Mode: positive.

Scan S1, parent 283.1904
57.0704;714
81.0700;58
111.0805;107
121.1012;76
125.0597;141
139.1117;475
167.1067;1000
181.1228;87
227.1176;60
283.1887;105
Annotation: Likely formula C16H26O4 ([M+H]+, ion C16H27O4+). RT 5.6 min.
Peak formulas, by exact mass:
57.0704 = C4H9+
81.0700 = C6H9+
111.0805 = C7H11O+
121.1012 = C9H13+
125.0597 = C7H9O2+
139.1117 = C9H15O+
167.1067 = C10H15O2+
181.1228 = C11H17O2+
283.1887 = precursor

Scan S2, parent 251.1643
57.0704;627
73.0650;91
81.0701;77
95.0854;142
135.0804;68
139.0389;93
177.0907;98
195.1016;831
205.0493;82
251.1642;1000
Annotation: The ion is C15H23O3+. RT 5.7 min.
Peak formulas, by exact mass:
57.0704 = C4H9+
73.0650 = C4H9O+
81.0701 = C6H9+
95.0854 = C7H11+
135.0804 = C9H11O+
139.0389 = C7H7O3+
177.0907 = C11H13O2+ (loss of C4H10O)
195.1016 = C11H15O3+ (loss of C4H8)
251.1642 = precursor

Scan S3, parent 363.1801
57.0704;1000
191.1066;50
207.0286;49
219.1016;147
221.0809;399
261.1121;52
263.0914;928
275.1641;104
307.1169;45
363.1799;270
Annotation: Likely formula C20H26O6 ([M+H]+, ion C20H27O6+). RT 5.7 min.
Peak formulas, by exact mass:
57.0704 = C4H9+
191.1066 = C12H15O2+
207.0286 = C10H7O5+
219.1016 = C13H15O3+
221.0809 = C12H13O4+
261.1121 = C15H17O4+
263.0914 = C14H15O5+
275.1641 = C17H23O3+ (loss of C3H4O3)
307.1169 = C16H19O6+ (loss of C4H8)
363.1799 = precursor

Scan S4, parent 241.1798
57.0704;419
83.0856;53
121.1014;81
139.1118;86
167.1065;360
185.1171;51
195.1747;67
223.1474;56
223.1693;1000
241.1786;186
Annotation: The ion is C14H25O3+. RT 5.8 min.
Peak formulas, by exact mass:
57.0704 = C4H9+
83.0856 = C6H11+
121.1014 = C9H13+
139.1118 = C9H15O+
167.1065 = C10H15O2+ (loss of C4H10O)
185.1171 = C10H17O3+ (loss of C4H8)
195.1747 = C13H23O+ (loss of CH2O2)
223.1693 = C14H23O2+ (loss of H2O)
241.1786 = precursor

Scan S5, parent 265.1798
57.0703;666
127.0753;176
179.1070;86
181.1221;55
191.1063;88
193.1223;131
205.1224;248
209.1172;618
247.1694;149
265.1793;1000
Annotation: The ion is C16H25O3+. RT 5.8 min.
Peak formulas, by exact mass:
57.0703 = C4H9+
127.0753 = C7H11O2+
179.1070 = C11H15O2+ (loss of C5H10O)
181.1221 = C11H17O2+ (loss of C5H8O)
191.1063 = C12H15O2+ (loss of C4H10O)
193.1223 = C12H17O2+ (loss of C4H8O)
205.1224 = C13H17O2+ (loss of C3H8O)
209.1172 = C12H17O3+ (loss of C4H8)
247.1694 = C16H23O2+ (loss of H2O)
265.1793 = precursor

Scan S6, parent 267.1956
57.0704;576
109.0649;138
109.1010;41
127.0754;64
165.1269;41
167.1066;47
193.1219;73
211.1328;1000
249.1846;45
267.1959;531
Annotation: The ion is C16H27O3+. RT 5.8 min.
Peak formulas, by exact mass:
57.0704 = C4H9+
109.0649 = C7H9O+
109.1010 = C8H13+
127.0754 = C7H11O2+
165.1269 = C11H17O+
167.1066 = C10H15O2+
193.1219 = C12H17O2+ (loss of C4H10O)
211.1328 = C12H19O3+ (loss of C4H8)
249.1846 = C16H25O2+ (loss of H2O)
267.1959 = precursor

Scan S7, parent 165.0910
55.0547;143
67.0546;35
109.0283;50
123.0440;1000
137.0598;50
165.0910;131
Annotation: The ion is C10H13O2+. RT 5.9 min.
Peak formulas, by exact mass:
55.0547 = C4H7+
109.0283 = C6H5O2+ (loss of C4H8)
123.0440 = C7H7O2+ (loss of C3H6)
137.0598 = C8H9O2+ (loss of C2H4)
165.0910 = precursor

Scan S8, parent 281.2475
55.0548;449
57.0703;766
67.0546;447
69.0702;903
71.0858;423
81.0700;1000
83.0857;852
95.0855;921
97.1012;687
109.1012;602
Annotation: The ion is C18H33O2+. Likely class: Fatty Acyls. RT 5.9 min.
Peak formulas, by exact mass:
55.0548 = C4H7+
57.0703 = C4H9+
67.0546 = C5H7+
69.0702 = C5H9+
71.0858 = C5H11+
81.0700 = C6H9+
83.0857 = C6H11+
95.0855 = C7H11+
97.1012 = C7H13+
109.1012 = C8H13+

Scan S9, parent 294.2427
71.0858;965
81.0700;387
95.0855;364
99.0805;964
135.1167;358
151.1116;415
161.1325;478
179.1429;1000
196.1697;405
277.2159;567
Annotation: The ion is C18H32NO2+. RT 5.9 min.
Peak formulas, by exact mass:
71.0858 = C5H11+
81.0700 = C6H9+
95.0855 = C7H11+
99.0805 = C6H11O+
135.1167 = C10H15+
151.1116 = C10H15O+
161.1325 = C12H17+
179.1429 = C12H19O+
196.1697 = C12H22NO+ (loss of C6H10O)
277.2159 = C18H29O2+ (loss of NH3)

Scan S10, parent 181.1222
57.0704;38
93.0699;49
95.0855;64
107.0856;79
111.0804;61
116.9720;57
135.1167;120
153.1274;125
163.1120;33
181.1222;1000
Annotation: Likely formula C11H16O2 ([M+H]+, ion C11H17O2+). RT 6.0 min.
Peak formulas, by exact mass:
57.0704 = C4H9+
93.0699 = C7H9+ (loss of C4H8O2)
95.0855 = C7H11+ (loss of C4H6O2)
107.0856 = C8H11+ (loss of C3H6O2)
111.0804 = C7H11O+ (loss of C4H6O)
135.1167 = C10H15+ (loss of CH2O2)
153.1274 = C10H17O+ (loss of CO)
163.1120 = C11H15O+ (loss of H2O)
181.1222 = precursor

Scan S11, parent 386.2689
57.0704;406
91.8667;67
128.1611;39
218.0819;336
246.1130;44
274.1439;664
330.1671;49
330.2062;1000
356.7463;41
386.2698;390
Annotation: Likely formula C24H35NO3 ([M+H]+, ion C24H36NO3+). RT 6.0 min.
Peak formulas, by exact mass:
57.0704 = C4H9+
218.0819 = C12H12NO3+
246.1130 = C14H16NO3+
274.1439 = C16H20NO3+
330.2062 = C20H28NO3+ (loss of C4H8)
386.2698 = precursor

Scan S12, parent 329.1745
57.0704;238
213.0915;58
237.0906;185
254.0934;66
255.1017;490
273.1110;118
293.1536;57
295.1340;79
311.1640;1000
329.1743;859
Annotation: The ion is C20H25O4+. RT 6.1 min.
Peak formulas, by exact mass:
57.0704 = C4H9+
213.0915 = C14H13O2+
255.1017 = C16H15O3+ (loss of C4H10O)
293.1536 = C20H21O2+ (loss of 2 H2O)
295.1340 = C19H19O3+ (loss of CH6O)
311.1640 = C20H23O3+ (loss of H2O)
329.1743 = precursor

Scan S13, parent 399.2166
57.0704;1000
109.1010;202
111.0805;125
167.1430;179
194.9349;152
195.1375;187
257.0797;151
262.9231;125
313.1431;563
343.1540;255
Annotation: The ion is C24H31O5+. RT 6.1 min.
Peak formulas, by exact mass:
57.0704 = C4H9+
109.1010 = C8H13+
111.0805 = C7H11O+
167.1430 = C11H19O+
195.1375 = C12H19O2+
313.1431 = C19H21O4+ (loss of C5H10O)
343.1540 = C20H23O5+ (loss of C4H8)

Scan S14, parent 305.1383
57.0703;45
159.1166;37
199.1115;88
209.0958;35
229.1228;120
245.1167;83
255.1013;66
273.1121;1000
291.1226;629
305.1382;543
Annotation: Likely formula C17H20O5 ([M+H]+, ion C17H21O5+). RT 6.2 min.
Possible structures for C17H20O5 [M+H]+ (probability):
COC1OC(=O)C=C2C1C=C1OC(=O)C3(C)CCCC2(C)C13, p=16%
none of these, p=84%
Peak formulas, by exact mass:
57.0703 = C4H9+
199.1115 = C14H15O+
229.1228 = C15H17O2+ (loss of C2H4O3)
245.1167 = C15H17O3+ (loss of C2H4O2)
255.1013 = C16H15O3+ (loss of CH6O2)
273.1121 = C16H17O4+ (loss of CH4O)
291.1226 = C16H19O5+ (loss of CH2)
305.1382 = precursor

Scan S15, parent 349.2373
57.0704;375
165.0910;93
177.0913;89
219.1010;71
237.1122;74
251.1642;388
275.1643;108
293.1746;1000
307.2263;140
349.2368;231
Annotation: Likely formula C21H32O4 ([M+H]+, ion C21H33O4+). RT 6.2 min.
Peak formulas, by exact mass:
57.0704 = C4H9+
165.0910 = C10H13O2+
177.0913 = C11H13O2+
219.1010 = C13H15O3+
237.1122 = C13H17O4+
251.1642 = C15H23O3+ (loss of C6H10O)
275.1643 = C17H23O3+ (loss of C4H10O)
293.1746 = C17H25O4+ (loss of C4H8)
307.2263 = C19H31O3+ (loss of C2H2O)
349.2368 = precursor

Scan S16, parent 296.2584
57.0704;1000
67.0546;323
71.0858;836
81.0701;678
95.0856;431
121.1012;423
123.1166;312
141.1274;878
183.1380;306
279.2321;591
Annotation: The ion is C18H34NO2+. RT 6.3 min.
Peak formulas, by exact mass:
57.0704 = C4H9+
67.0546 = C5H7+
71.0858 = C5H11+
81.0701 = C6H9+
95.0856 = C7H11+
121.1012 = C9H13+
123.1166 = C9H15+
141.1274 = C9H17O+
183.1380 = C11H19O2+
279.2321 = C18H31O2+ (loss of NH3)

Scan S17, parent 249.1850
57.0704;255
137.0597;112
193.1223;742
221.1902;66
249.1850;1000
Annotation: The ion is C16H25O2+. RT 6.3 min.
Peak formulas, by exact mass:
57.0704 = C4H9+
137.0597 = C8H9O2+
193.1223 = C12H17O2+ (loss of C4H8)
221.1902 = C15H25O+ (loss of CO)
249.1850 = precursor

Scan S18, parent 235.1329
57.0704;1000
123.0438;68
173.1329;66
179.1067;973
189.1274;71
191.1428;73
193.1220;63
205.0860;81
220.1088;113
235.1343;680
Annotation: The ion is C14H19O3+. RT 6.4 min.
Peak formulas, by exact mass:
57.0704 = C4H9+
123.0438 = C7H7O2+
173.1329 = C13H17+ (loss of CH2O3)
179.1067 = C11H15O2+ (loss of C3H4O)
189.1274 = C13H17O+ (loss of CH2O2)
191.1428 = C13H19O+ (loss of CO2)
193.1220 = C12H17O2+ (loss of C2H2O)
205.0860 = C12H13O3+ (loss of C2H6)
220.1088 = C13H16O3+•
235.1343 = precursor

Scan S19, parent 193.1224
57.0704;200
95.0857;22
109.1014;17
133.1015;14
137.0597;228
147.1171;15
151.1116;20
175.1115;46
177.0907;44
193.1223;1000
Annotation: The ion is C12H17O2+. May be an in-source fragment. RT 6.4 min.
Peak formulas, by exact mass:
57.0704 = C4H9+
95.0857 = C7H11+ (loss of C5H6O2)
109.1014 = C8H13+ (loss of C4H4O2)
133.1015 = C10H13+ (loss of C2H4O2)
137.0597 = C8H9O2+ (loss of C4H8)
147.1171 = C11H15+ (loss of CH2O2)
151.1116 = C10H15O+ (loss of C2H2O)
175.1115 = C12H15O+ (loss of H2O)
177.0907 = C11H13O2+ (loss of CH4)
193.1223 = precursor

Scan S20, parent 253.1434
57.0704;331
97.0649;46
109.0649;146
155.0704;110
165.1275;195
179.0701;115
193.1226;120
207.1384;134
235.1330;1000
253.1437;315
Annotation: Likely formula C14H20O4 ([M+H]+, ion C14H21O4+). RT 6.4 min.
Peak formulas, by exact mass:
57.0704 = C4H9+
97.0649 = C6H9O+
109.0649 = C7H9O+
155.0704 = C8H11O3+ (loss of C6H10O)
165.1275 = C11H17O+ (loss of C3H4O3)
179.0701 = C10H11O3+ (loss of C4H10O)
193.1226 = C12H17O2+ (loss of C2H4O2)
207.1384 = C13H19O2+ (loss of CH2O2)
235.1330 = C14H19O3+ (loss of H2O)
253.1437 = precursor

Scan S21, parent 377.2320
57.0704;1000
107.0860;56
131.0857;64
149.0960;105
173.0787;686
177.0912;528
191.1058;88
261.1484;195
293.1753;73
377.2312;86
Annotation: The ion is C22H33O5+. RT 6.4 min.
Peak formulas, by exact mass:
57.0704 = C4H9+
107.0860 = C8H11+
131.0857 = C10H11+
149.0960 = C10H13O+
177.0912 = C11H13O2+
191.1058 = C12H15O2+
261.1484 = C16H21O3+
293.1753 = C17H25O4+ (loss of C5H8O)
377.2312 = precursor

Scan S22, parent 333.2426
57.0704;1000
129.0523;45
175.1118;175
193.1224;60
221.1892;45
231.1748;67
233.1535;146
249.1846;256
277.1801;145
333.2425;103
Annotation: The ion is C21H33O3+. RT 6.5 min.
Peak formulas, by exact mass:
57.0704 = C4H9+
175.1118 = C12H15O+
193.1224 = C12H17O2+
221.1892 = C15H25O+
231.1748 = C16H23O+
233.1535 = C15H21O2+
249.1846 = C16H25O2+ (loss of C5H8O)
277.1801 = C17H25O3+ (loss of C4H8)
333.2425 = precursor

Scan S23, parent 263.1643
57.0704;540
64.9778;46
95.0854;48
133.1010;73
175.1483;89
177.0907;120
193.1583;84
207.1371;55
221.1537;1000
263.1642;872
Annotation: The ion is C16H23O3+. RT 6.5 min.
Peak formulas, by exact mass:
57.0704 = C4H9+
95.0854 = C7H11+
133.1010 = C10H13+
175.1483 = C13H19+ (loss of C3H4O3)
177.0907 = C11H13O2+ (loss of C5H10O)
193.1583 = C13H21O+ (loss of C3H2O2)
207.1371 = C13H19O2+ (loss of C3H4O)
221.1537 = C14H21O2+ (loss of C2H2O)
263.1642 = precursor

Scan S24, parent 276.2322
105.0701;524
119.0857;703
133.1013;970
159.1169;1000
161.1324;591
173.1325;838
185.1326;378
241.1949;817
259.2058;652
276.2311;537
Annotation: The ion is C18H30NO+. RT 6.5 min.
Peak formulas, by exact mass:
105.0701 = C8H9+
119.0857 = C9H11+
133.1013 = C10H13+
159.1169 = C12H15+
161.1324 = C12H17+
173.1325 = C13H17+
241.1949 = C18H25+ (loss of H2O + NH3)
259.2058 = C18H27O+ (loss of NH3)
276.2311 = precursor

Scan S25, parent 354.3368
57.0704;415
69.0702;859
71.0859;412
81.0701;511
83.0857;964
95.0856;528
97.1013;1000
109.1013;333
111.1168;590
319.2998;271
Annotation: Level 3: related to FA 22:1 amide, with +O (+15.9949 Da). That gives C22H43NO2 ([M+H]+). Reads as an extra oxygen (hydroxylated or oxidized form). Treat the relationship as a lead only. RT 6.5 min.
Peak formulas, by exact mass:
57.0704 = C4H9+
69.0702 = C5H9+
71.0859 = C5H11+
81.0701 = C6H9+
83.0857 = C6H11+
95.0856 = C7H11+
97.1013 = C7H13+
109.1013 = C8H13+
111.1168 = C8H15+
319.2998 = C22H39O+ (loss of H2O + NH3)

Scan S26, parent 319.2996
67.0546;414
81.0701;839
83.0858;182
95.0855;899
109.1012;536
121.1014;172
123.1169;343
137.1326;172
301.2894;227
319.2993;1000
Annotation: The ion is C22H39O+. Likely class: Fatty Acyls. RT 6.5 min.
Peak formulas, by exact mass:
67.0546 = C5H7+
81.0701 = C6H9+
83.0858 = C6H11+
95.0855 = C7H11+
109.1012 = C8H13+
121.1014 = C9H13+
123.1169 = C9H15+
137.1326 = C10H17+
301.2894 = C22H37+ (loss of H2O)
319.2993 = precursor

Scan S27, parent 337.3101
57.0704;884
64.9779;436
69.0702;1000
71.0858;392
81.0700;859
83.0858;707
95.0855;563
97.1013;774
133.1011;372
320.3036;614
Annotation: The ion is C22H41O2+. RT 6.5 min.
Peak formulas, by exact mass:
57.0704 = C4H9+
69.0702 = C5H9+
71.0858 = C5H11+
81.0700 = C6H9+
83.0858 = C6H11+
95.0855 = C7H11+
97.1013 = C7H13+
133.1011 = C10H13+

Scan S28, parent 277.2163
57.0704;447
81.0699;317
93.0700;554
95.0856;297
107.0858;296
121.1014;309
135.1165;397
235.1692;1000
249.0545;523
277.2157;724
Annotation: The ion is C18H29O2+. RT 6.6 min.
Peak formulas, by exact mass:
57.0704 = C4H9+
81.0699 = C6H9+
93.0700 = C7H9+
95.0856 = C7H11+
107.0858 = C8H11+
121.1014 = C9H13+
135.1165 = C10H15+
235.1692 = C15H23O2+ (loss of C3H6)
277.2157 = precursor

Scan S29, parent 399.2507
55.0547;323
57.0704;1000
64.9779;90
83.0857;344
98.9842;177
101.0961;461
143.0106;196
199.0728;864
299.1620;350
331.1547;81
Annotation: The ion is C18H40O7P+. Likely class: Organic phosphoric acids and derivatives. RT 6.6 min.
Peak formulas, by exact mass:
55.0547 = C4H7+
57.0704 = C4H9+
83.0857 = C6H11+
98.9842 = H4O4P+
101.0961 = C6H13O+
143.0106 = C2H8O5P+
199.0728 = C6H16O5P+
299.1620 = C12H28O6P+

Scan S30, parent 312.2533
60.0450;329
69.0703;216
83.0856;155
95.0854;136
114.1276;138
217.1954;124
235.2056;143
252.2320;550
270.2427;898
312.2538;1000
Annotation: The ion is C18H34NO3+. RT 6.6 min.
Peak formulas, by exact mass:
60.0450 = C2H6NO+
69.0703 = C5H9+
83.0856 = C6H11+
95.0854 = C7H11+
114.1276 = C7H16N+
217.1954 = C16H25+ (loss of C2H9NO3)
235.2056 = C16H27O+ (loss of C2H7NO2)
252.2320 = C16H30NO+ (loss of C2H4O2)
270.2427 = C16H32NO2+ (loss of C2H2O)
312.2538 = precursor

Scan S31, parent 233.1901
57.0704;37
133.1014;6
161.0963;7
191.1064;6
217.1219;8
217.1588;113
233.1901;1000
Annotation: The ion is C16H25O+. RT 6.6 min.
Peak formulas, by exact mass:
57.0704 = C4H9+
133.1014 = C10H13+
161.0963 = C11H13O+ (loss of C5H12)
217.1588 = C15H21O+ (loss of CH4)
233.1901 = precursor

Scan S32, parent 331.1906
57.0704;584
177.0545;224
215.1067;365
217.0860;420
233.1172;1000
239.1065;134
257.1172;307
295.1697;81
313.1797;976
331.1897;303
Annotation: The ion is C20H27O4+. RT 6.6 min.
Peak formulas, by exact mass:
57.0704 = C4H9+
177.0545 = C10H9O3+
215.1067 = C14H15O2+
217.0860 = C13H13O3+
233.1172 = C14H17O3+ (loss of C6H10O)
257.1172 = C16H17O3+ (loss of C4H10O)
295.1697 = C20H23O2+ (loss of 2 H2O)
313.1797 = C20H25O3+ (loss of H2O)
331.1897 = precursor

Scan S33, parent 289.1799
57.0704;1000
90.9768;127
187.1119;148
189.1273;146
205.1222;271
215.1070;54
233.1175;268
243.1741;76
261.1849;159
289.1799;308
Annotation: The ion is C18H25O3+. RT 6.7 min.
Peak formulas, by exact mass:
57.0704 = C4H9+
187.1119 = C13H15O+
189.1273 = C13H17O+
205.1222 = C13H17O2+ (loss of C5H8O)
215.1070 = C14H15O2+ (loss of C4H10O)
233.1175 = C14H17O3+ (loss of C4H8)
243.1741 = C17H23O+ (loss of CH2O2)
261.1849 = C17H25O2+ (loss of CO)
289.1799 = precursor

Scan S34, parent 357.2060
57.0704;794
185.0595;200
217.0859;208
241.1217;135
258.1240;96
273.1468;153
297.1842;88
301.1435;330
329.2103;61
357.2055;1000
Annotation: The ion is C22H29O4+. RT 6.7 min.
Peak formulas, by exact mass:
57.0704 = C4H9+
185.0595 = C12H9O2+
217.0859 = C13H13O3+
241.1217 = C16H17O2+
297.1842 = C20H25O2+ (loss of C2H4O2)
301.1435 = C18H21O4+ (loss of C4H8)
329.2103 = C21H29O3+ (loss of CO)
357.2055 = precursor

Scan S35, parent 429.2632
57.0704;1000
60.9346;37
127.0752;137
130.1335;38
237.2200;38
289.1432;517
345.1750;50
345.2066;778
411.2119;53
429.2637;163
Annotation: The ion is C26H37O5+. RT 6.7 min.
Peak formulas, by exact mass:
57.0704 = C4H9+
127.0752 = C7H11O2+
289.1432 = C17H21O4+
345.2066 = C21H29O4+ (loss of C5H8O)
429.2637 = precursor

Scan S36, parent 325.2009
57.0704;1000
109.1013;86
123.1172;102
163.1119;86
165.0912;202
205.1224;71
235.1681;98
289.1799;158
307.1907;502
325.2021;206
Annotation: The ion is C18H29O5+. RT 6.8 min.
Peak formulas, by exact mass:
57.0704 = C4H9+
109.1013 = C8H13+
123.1172 = C9H15+
163.1119 = C11H15O+
165.0912 = C10H13O2+
205.1224 = C13H17O2+
289.1799 = C18H25O3+ (loss of 2 H2O)
307.1907 = C18H27O4+ (loss of H2O)
325.2021 = precursor

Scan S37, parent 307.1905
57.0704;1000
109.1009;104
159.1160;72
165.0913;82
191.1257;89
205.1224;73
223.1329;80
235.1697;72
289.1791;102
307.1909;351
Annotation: The ion is C18H27O4+. RT 6.8 min.
Peak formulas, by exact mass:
57.0704 = C4H9+
109.1009 = C8H13+
159.1160 = C12H15+
165.0913 = C10H13O2+
205.1224 = C13H17O2+
223.1329 = C13H19O3+ (loss of C5H8O)
235.1697 = C15H23O2+ (loss of C3H4O2)
289.1791 = C18H25O3+ (loss of H2O)
307.1909 = precursor

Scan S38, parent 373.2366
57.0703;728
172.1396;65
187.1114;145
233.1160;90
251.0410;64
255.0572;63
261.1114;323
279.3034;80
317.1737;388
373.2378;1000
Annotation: The ion is C23H33O4+. RT 6.8 min.
Possible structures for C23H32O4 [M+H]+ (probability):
COc1cc(-c2cc(OC)cc(C(C)(C)C)c2OC)c(O)c(C(C)(C)C)c1, p=8%
COc1cc(C(C)(C)C)c(O)cc1-c1cc(OC)c(C(C)(C)C)cc1OC, p=5%
COc1cc(C(C)(C)C)c(OC)cc1-c1cc(OC)c(C(C)(C)C)cc1O (in silico), p=4%
none of these, p=83%
Peak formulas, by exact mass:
57.0703 = C4H9+
187.1114 = C13H15O+
261.1114 = C15H17O4+
317.1737 = C19H25O4+ (loss of C4H8)
373.2378 = precursor

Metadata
Source given for the study: environmental samples
Mass spectrometer: Q Exactive
Study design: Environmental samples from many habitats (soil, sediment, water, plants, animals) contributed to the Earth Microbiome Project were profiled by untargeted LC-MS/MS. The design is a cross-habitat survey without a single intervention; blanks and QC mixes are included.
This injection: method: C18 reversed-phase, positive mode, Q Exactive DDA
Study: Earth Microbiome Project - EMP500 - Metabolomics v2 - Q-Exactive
